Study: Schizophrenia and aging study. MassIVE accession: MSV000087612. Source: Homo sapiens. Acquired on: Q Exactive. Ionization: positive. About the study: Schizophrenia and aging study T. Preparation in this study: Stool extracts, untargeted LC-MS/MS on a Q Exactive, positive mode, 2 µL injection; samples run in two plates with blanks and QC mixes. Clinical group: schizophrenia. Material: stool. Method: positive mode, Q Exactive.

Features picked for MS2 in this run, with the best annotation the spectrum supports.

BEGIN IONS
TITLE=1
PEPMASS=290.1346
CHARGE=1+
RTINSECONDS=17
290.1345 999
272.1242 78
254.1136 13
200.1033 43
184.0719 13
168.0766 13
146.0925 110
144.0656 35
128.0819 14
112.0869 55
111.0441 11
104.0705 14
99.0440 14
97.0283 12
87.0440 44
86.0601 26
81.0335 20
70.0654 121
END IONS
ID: Tentative composition C11H20N3O6+.
Peaks: 70.0654 C4H8N+ | 81.0335 C5H5O+ | 86.0601 C4H8NO+ | 87.0440 C4H7O2+ | 97.0283 C5H5O2+ | 99.0440 C5H7O2+ | 104.0705 C4H10NO2+ | 111.0441 C6H7O2+ | 112.0869 C5H10N3+ | 128.0819 C5H10N3O+ | 144.0656 C6H10NO3+ | 146.0925 C5H12N3O2+ | 168.0766 C7H10N3O2+ | 184.0719 C7H10N3O3+ | 200.1033 C8H14N3O3+ | 254.1136 C11H16N3O4+ | 272.1242 C11H18N3O5+ | 290.1345 precursor

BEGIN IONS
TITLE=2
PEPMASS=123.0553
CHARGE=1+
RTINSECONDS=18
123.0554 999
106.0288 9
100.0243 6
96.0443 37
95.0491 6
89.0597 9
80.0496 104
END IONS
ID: Composition C6H7N2O+; not identified further. Likely class: Pyridines and derivatives.
Peaks: 80.0496 C5H6N+ | 96.0443 C5H6NO+ | 106.0288 C6H4NO+ | 123.0554 precursor

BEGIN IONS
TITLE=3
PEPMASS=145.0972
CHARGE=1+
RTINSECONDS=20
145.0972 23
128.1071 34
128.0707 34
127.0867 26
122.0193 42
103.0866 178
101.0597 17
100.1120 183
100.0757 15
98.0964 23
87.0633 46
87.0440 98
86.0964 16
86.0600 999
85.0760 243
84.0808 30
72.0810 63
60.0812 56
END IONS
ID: Composition C6H13N2O2+; not identified further.
Peaks: 60.0812 C3H10N+ | 72.0810 C4H10N+ | 85.0760 C4H9N2+ | 86.0600 C4H8NO+ | 87.0440 C4H7O2+ | 103.0866 C4H11N2O+ | 145.0972 precursor

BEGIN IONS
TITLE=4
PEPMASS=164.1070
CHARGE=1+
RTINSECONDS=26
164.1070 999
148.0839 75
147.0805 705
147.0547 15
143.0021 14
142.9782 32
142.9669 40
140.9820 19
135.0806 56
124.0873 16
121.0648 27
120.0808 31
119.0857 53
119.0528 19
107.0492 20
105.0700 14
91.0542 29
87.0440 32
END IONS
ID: Composition C10H14NO+; not identified further. Likely class: Tetrahydroisoquinolines.
Peaks: 91.0542 C7H7+ | 119.0857 C9H11+ | 120.0808 C8H10N+ | 135.0806 C9H11O+ | 147.0805 C10H11O+ | 164.1070 precursor

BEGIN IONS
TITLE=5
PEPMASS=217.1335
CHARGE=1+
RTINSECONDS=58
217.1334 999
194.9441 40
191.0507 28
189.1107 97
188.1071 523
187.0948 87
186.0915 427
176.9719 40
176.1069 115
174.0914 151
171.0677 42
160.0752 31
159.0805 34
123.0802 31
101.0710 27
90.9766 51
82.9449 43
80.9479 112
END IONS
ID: C13H17N2O+; most likely C13H16N2O as [M+H]+. No structure assigned.
Peaks: 101.0710 C4H9N2O+ | 123.0802 C8H11O+ | 159.0805 C11H11O+ | 160.0752 C10H10NO+ | 174.0914 C11H12NO+ | 176.1069 C11H14NO+ | 186.0915 C12H12NO+ | 188.1071 C12H14NO+ | 217.1334 precursor
Ranked candidates for C13H16N2O [M+H]+: CC1c2c(O)ccc3[nH]cc(c23)CCN1C, p=0.33 | COc1ccc2[nH]cc3c2c1CN(C)CC3 (in silico), p=0.04 | none of these, p=0.63

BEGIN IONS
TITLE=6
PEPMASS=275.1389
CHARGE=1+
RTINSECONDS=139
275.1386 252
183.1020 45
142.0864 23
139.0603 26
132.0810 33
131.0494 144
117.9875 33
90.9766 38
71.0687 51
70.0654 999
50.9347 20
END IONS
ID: C15H19N2O3+; most likely C15H18N2O3 as [M+H]+. No structure assigned. Likely class: Carboxylic acids and derivatives.
Peaks: 70.0654 C4H8N+ | 131.0494 C9H7O+ | 183.1020 C10H15O3+ | 275.1386 precursor
Ranked candidates for C15H18N2O3 [M+H]+: O=C(O)C1Cc2ccccc2CN1C(=O)C1CCCN1, p=0.16 | O=C(O)C1CN(C(=O)C2CCCN2)Cc2ccccc21, p=0.03 | none of these, p=0.81

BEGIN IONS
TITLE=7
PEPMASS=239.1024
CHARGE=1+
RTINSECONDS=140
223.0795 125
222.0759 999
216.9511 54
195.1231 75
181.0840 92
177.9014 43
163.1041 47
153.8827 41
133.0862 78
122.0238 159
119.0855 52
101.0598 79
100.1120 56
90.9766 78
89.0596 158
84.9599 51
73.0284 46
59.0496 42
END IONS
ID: Composition C11H15N2O4+; not identified further.
Peaks: 59.0496 C3H7O+ | 73.0284 C3H5O2+ | 89.0596 C4H9O2+ | 101.0598 C5H9O2+ | 119.0855 C9H11+ | 122.0238 C6H4NO2+ | 222.0759 C11H12NO4+

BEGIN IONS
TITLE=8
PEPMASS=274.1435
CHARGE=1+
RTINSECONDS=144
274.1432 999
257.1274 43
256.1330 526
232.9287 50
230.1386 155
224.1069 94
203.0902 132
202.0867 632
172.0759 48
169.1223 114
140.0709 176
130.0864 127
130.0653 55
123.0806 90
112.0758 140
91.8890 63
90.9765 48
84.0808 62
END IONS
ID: C16H20NO3+; most likely C16H19NO3 as [M+H]+. No structure assigned. Likely class: Quinolines and derivatives.
Peaks: 84.0808 C5H10N+ | 112.0758 C6H10NO+ | 123.0806 C8H11O+ | 130.0653 C9H8N+ | 130.0864 C6H12NO2+ | 140.0709 C7H10NO2+ | 169.1223 C10H17O2+ | 172.0759 C11H10NO+ | 202.0867 C12H12NO2+ | 224.1069 C15H14NO+ | 256.1330 C16H18NO2+ | 274.1432 precursor
Ranked candidates: Edulinine, COc1c(CC(O)C(C)(C)O)c(=O)n(C)c2ccccc12 as [M+H-H2O]+, p=0.08 | Orijanone, COc1c(CC(=O)C(C)C)c(=O)n(C)c2ccccc12 as [M+H]+, p=0.07 | COc1c2c(nc3c(C)cccc13)OC(C(C)(C)O)C2 as [M+H]+ (in silico), p=0.04 | COc1c(CC2OC2(C)C)c(=O)n(C)c2ccccc12 as [M+H]+, p=0.04 | none of these, p=0.77

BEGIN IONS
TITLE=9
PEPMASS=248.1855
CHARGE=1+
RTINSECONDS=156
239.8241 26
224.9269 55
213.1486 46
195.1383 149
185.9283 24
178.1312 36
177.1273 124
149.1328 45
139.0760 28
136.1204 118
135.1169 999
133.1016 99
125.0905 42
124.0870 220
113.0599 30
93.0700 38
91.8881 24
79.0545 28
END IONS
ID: C12H26NO4+; most likely C12H22O4 as [M+NH4]+. No structure assigned.
Peaks: 133.1016 C10H13+ | 135.1169 C10H15+ | 149.1328 C11H17+ | 177.1273 C12H17O+ | 195.1383 C12H19O2+ | 213.1486 C12H21O3+

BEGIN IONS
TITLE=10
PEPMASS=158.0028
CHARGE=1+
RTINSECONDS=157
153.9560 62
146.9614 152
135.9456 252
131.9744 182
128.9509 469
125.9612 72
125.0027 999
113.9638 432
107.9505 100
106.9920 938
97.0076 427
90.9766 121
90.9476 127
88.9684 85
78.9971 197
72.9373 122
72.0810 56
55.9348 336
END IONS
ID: Not annotated.

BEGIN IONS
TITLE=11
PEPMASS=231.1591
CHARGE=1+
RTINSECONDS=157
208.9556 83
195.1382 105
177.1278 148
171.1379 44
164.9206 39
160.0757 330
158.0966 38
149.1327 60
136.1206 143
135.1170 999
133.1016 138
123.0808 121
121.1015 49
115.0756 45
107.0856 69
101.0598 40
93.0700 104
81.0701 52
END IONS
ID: C12H23O4+; most likely C12H22O4 as [M+H]+. No structure assigned.
Peaks: 81.0701 C6H9+ | 93.0700 C7H9+ | 101.0598 C5H9O2+ | 107.0856 C8H11+ | 115.0756 C6H11O2+ | 121.1015 C9H13+ | 123.0808 C8H11O+ | 133.1016 C10H13+ | 135.1170 C10H15+ | 149.1327 C11H17+ | 171.1379 C10H19O2+ | 177.1278 C12H17O+ | 195.1382 C12H19O2+

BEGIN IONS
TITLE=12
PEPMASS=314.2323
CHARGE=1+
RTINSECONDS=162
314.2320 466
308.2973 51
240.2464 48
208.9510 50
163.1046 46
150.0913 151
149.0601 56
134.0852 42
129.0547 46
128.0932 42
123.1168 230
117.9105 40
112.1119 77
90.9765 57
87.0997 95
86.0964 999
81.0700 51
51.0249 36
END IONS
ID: Composition C17H32NO4+; not identified further.
Peaks: 81.0700 C6H9+ | 86.0964 C5H12N+ | 112.1119 C7H14N+ | 123.1168 C9H15+ | 129.0547 C6H9O3+ | 149.0601 C9H9O2+ | 150.0913 C9H12NO+ | 314.2320 precursor

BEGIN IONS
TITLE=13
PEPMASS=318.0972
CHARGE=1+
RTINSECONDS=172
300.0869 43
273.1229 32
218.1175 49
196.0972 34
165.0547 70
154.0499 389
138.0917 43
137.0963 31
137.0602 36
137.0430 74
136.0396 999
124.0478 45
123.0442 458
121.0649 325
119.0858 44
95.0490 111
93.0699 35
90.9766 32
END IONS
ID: C16H16NO6+; most likely C16H15NO6 as [M+H]+. No structure assigned.
Peaks: 95.0490 C6H7O+ | 119.0858 C9H11+ | 121.0649 C8H9O+ | 123.0442 C7H7O2+ | 136.0396 C7H6NO2+ | 138.0917 C8H12NO+ | 154.0499 C7H8NO3+ | 165.0547 C9H9O3+ | 218.1175 C13H16NO2+ | 300.0869 C16H14NO5+

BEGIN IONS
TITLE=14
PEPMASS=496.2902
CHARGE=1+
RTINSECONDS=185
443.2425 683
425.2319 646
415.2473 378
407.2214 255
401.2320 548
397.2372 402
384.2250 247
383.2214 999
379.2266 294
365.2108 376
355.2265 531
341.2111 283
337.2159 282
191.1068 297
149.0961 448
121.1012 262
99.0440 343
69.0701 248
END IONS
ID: C26H42NO8+; most likely C26H38O8 as [M+NH4]+. No structure assigned.
Peaks: 69.0701 C5H9+ | 99.0440 C5H7O2+ | 121.1012 C9H13+ | 149.0961 C10H13O+ | 191.1068 C12H15O2+ | 337.2159 C23H29O2+ | 355.2265 C23H31O3+ | 365.2108 C24H29O3+ | 379.2266 C25H31O3+ | 383.2214 C24H31O4+ | 397.2372 C25H33O4+ | 401.2320 C24H33O5+ | 407.2214 C26H31O4+ | 415.2473 C25H35O5+ | 425.2319 C26H33O5+ | 443.2425 C26H35O6+
Ranked candidates for C26H38O8 [M+NH4]+: C=C1CC2C(C)(CCC(=O)O)C(C(C)(C)O)CCC2(C)C2C(=O)OC(C)(C(=O)OC)C(=O)C12C, p=0.11 | C=C1CC2C(C)(CCC(=O)O)C(C(C)(C)O)CCC2(C)C2(C(=O)OC)C(=O)C(C)(O)C(=O)C12C, p=0.06 | none of these, p=0.83

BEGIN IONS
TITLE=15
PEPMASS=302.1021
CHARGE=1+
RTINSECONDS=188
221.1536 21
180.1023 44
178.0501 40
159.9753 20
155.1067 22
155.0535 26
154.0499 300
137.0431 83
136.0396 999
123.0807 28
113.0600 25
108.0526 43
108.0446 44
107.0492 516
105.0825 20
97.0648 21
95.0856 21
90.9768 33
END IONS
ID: C16H16NO5+; most likely C16H15NO5 as [M+H]+. No structure assigned. Likely class: Benzene and substituted derivatives.
Peaks: 107.0492 C7H7O+ | 108.0446 C6H6NO+ | 136.0396 C7H6NO2+ | 154.0499 C7H8NO3+ | 178.0501 C9H8NO3+

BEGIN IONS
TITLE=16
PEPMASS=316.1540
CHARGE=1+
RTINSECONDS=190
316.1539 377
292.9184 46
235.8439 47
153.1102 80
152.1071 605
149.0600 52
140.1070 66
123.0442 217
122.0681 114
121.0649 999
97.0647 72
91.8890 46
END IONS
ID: Composition C18H22NO4+; not identified further.
Peaks: 97.0647 C6H9O+ | 121.0649 C8H9O+ | 123.0442 C7H7O2+ | 140.1070 C8H14NO+ | 149.0600 C9H9O2+ | 152.1071 C9H14NO+ | 316.1539 precursor

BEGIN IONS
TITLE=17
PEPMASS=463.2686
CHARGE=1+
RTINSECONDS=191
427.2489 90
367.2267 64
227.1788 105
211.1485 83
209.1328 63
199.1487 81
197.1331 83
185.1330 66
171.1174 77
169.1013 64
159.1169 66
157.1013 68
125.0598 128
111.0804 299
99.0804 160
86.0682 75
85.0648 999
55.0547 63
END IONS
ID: Composition C26H39O7+; not identified further.
Peaks: 55.0547 C4H7+ | 85.0648 C5H9O+ | 99.0804 C6H11O+ | 111.0804 C7H11O+ | 125.0598 C7H9O2+ | 157.1013 C12H13+ | 159.1169 C12H15+ | 169.1013 C13H13+ | 171.1174 C13H15+ | 185.1330 C14H17+ | 197.1331 C15H17+ | 199.1487 C15H19+ | 209.1328 C16H17+ | 211.1485 C16H19+ | 227.1788 C17H23+ | 367.2267 C24H31O3+ | 427.2489 C26H35O5+

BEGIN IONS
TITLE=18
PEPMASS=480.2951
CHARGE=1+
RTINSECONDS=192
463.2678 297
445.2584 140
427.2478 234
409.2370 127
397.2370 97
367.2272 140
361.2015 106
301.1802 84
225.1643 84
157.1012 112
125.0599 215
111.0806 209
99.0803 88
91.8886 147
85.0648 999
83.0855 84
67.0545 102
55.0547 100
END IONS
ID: C26H42NO7+; most likely C26H38O7 as [M+NH4]+. No structure assigned.
Peaks: 55.0547 C4H7+ | 67.0545 C5H7+ | 83.0855 C6H11+ | 85.0648 C5H9O+ | 99.0803 C6H11O+ | 111.0806 C7H11O+ | 125.0599 C7H9O2+ | 157.1012 C12H13+ | 225.1643 C17H21+ | 301.1802 C19H25O3+ | 361.2015 C21H29O5+ | 367.2272 C24H31O3+ | 397.2370 C25H33O4+ | 409.2370 C26H33O4+ | 427.2478 C26H35O5+ | 445.2584 C26H37O6+ | 463.2678 C26H39O7+

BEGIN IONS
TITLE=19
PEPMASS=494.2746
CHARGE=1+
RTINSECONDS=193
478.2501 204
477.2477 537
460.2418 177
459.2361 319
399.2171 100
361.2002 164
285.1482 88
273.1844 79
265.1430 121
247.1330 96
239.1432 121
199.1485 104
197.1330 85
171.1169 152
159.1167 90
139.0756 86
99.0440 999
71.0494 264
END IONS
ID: C26H40NO8+; most likely C26H36O8 as [M+NH4]+. No structure assigned.
Peaks: 71.0494 C4H7O+ | 99.0440 C5H7O2+ | 139.0756 C8H11O2+ | 159.1167 C12H15+ | 171.1169 C13H15+ | 197.1330 C15H17+ | 199.1485 C15H19+ | 239.1432 C17H19O+ | 247.1330 C15H19O3+ | 265.1430 C15H21O4+ | 273.1844 C18H25O2+ | 285.1482 C18H21O3+ | 361.2002 C21H29O5+ | 399.2171 C24H31O5+ | 477.2477 C26H37O8+

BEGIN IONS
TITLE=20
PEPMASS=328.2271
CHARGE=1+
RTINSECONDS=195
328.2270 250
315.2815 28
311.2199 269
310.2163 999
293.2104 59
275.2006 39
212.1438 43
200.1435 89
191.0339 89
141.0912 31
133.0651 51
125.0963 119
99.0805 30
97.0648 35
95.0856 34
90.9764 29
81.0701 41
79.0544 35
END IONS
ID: C21H30NO2+; most likely C21H29NO2 as [M+H]+. No structure assigned.
Peaks: 81.0701 C6H9+ | 125.0963 C8H13O+ | 133.0651 C9H9O+ | 200.1435 C14H18N+ | 212.1438 C15H18N+ | 310.2163 C21H28NO+ | 328.2270 precursor
Ranked candidates for C21H29NO2 [M+H]+: butorphanol, Oc1ccc2c(c1)C13CCCCC1(O)C(C2)N(CC1CCC1)CC3, p=0.36 | CCCC1CCC(CC)(CC(=O)O)c2[nH]c3c(CC)cccc3c21, p=0.05 | Cc1cc2c(cc1CO)C(=CC(=O)C1CCCCC1)NC(C)(C)C2, p=0.04 | CC1(C)CC=C(c2cc(C3(O)CC4CCC(C3)O4)ccc2N)CC1, p=0.03 | none of these, p=0.52

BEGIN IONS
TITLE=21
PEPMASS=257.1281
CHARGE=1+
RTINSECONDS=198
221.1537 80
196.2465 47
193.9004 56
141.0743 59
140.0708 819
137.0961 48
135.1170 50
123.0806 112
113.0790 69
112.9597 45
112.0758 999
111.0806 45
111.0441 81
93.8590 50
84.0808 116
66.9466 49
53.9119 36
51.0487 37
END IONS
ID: Composition C15H17N2O2+; not identified further.
Peaks: 84.0808 C5H10N+ | 111.0441 C6H7O2+ | 111.0806 C7H11O+ | 112.0758 C6H10NO+ | 123.0806 C8H11O+ | 137.0961 C9H13O+ | 140.0708 C7H10NO2+

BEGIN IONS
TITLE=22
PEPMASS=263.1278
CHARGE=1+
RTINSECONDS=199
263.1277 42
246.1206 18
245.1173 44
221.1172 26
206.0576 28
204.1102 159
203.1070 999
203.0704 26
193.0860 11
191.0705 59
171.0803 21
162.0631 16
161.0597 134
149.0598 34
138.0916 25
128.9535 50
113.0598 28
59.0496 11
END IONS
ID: Composition C15H19O4+; not identified further.
Peaks: 161.0597 C10H9O2+ | 191.0705 C11H11O3+ | 203.1070 C13H15O2+ | 245.1173 C15H17O3+ | 263.1277 precursor

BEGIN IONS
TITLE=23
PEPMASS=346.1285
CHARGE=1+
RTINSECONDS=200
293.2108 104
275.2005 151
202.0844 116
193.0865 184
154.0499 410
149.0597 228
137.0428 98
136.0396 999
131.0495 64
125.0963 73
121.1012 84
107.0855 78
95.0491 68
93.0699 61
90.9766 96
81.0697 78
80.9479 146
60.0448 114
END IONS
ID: C18H20NO6+; most likely C18H19NO6 as [M+H]+. No structure assigned. Likely class: Benzene and substituted derivatives.
Peaks: 60.0448 C2H6NO+ | 81.0697 C6H9+ | 93.0699 C7H9+ | 95.0491 C6H7O+ | 107.0855 C8H11+ | 121.1012 C9H13+ | 125.0963 C8H13O+ | 131.0495 C9H7O+ | 136.0396 C7H6NO2+ | 149.0597 C9H9O2+ | 154.0499 C7H8NO3+ | 193.0865 C11H13O3+

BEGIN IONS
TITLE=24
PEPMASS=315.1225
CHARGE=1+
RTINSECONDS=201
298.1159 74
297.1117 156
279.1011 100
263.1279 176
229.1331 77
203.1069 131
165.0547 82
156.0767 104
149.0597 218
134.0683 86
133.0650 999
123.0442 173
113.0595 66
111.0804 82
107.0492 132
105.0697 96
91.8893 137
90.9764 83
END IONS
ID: C18H19O5+; most likely C18H18O5 as [M+H]+. No structure assigned.
Peaks: 105.0697 C8H9+ | 107.0492 C7H7O+ | 111.0804 C7H11O+ | 113.0595 C6H9O2+ | 123.0442 C7H7O2+ | 133.0650 C9H9O+ | 149.0597 C9H9O2+ | 165.0547 C9H9O3+ | 203.1069 C13H15O2+ | 279.1011 C18H15O3+ | 297.1117 C18H17O4+
Ranked candidates for C18H18O5 [M+H]+: 5-Hydroxyenterolactone, O=C1OCC(Cc2cccc(O)c2)C1Cc1cc(O)cc(O)c1, p=0.14 | 6-Hydroxyenterolactone, O=C1OCC(Cc2cccc(O)c2)C1Cc1cc(O)ccc1O, p=0.07 | 4-Hydroxyenterolactone, O=C1OCC(Cc2cccc(O)c2)C1Cc1ccc(O)c(O)c1, p=0.05 | none of these, p=0.74

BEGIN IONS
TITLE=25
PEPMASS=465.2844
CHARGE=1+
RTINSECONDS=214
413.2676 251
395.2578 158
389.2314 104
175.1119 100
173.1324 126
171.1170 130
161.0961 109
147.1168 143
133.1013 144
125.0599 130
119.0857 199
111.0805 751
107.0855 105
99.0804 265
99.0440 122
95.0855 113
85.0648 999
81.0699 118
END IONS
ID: Composition C26H41O7+; not identified further.
Peaks: 81.0699 C6H9+ | 85.0648 C5H9O+ | 95.0855 C7H11+ | 99.0440 C5H7O2+ | 99.0804 C6H11O+ | 107.0855 C8H11+ | 111.0805 C7H11O+ | 119.0857 C9H11+ | 125.0599 C7H9O2+ | 133.1013 C10H13+ | 147.1168 C11H15+ | 161.0961 C11H13O+ | 171.1170 C13H15+ | 173.1324 C13H17+ | 175.1119 C12H15O+ | 389.2314 C23H33O5+

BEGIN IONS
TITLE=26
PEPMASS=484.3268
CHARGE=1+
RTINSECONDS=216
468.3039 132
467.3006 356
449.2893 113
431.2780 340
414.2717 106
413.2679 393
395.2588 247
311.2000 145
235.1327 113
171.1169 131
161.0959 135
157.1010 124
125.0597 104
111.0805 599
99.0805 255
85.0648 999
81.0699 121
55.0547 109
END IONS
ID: Composition C26H46NO7+; not identified further.
Peaks: 55.0547 C4H7+ | 81.0699 C6H9+ | 85.0648 C5H9O+ | 99.0805 C6H11O+ | 111.0805 C7H11O+ | 125.0597 C7H9O2+ | 157.1010 C12H13+ | 161.0959 C11H13O+ | 171.1169 C13H15+ | 235.1327 C14H19O3+ | 395.2588 C26H35O3+ | 413.2679 C26H37O4+ | 431.2780 C26H39O5+ | 449.2893 C26H41O6+ | 467.3006 C26H43O7+

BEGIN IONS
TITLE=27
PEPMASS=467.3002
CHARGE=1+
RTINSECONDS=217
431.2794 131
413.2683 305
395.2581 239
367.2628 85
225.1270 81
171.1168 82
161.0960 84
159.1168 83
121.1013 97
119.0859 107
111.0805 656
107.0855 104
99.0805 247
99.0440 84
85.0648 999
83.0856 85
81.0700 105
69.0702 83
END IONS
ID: Composition C26H43O7+; not identified further. Possibly an in-source product of 26.
Peaks: 69.0702 C5H9+ | 81.0700 C6H9+ | 83.0856 C6H11+ | 85.0648 C5H9O+ | 99.0440 C5H7O2+ | 99.0805 C6H11O+ | 107.0855 C8H11+ | 111.0805 C7H11O+ | 119.0859 C9H11+ | 121.1013 C9H13+ | 159.1168 C12H15+ | 161.0960 C11H13O+ | 171.1168 C13H15+ | 225.1270 C16H17O+ | 367.2628 C25H35O2+ | 395.2581 C26H35O3+ | 413.2683 C26H37O4+ | 431.2794 C26H39O5+

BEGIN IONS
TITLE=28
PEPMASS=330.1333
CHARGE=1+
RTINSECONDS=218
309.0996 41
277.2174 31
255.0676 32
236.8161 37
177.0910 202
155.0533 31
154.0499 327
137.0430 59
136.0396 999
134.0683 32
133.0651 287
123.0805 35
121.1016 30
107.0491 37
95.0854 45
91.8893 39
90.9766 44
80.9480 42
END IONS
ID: C18H20NO5+; most likely C18H19NO5 as [M+H]+. No structure assigned. Likely class: Benzene and substituted derivatives.
Peaks: 95.0854 C7H11+ | 133.0651 C9H9O+ | 136.0396 C7H6NO2+ | 154.0499 C7H8NO3+ | 177.0910 C11H13O2+

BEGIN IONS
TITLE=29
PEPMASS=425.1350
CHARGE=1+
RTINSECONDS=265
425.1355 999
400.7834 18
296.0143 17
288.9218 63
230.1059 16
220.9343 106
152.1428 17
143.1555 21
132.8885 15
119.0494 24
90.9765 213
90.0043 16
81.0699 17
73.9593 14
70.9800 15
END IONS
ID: Unassigned.
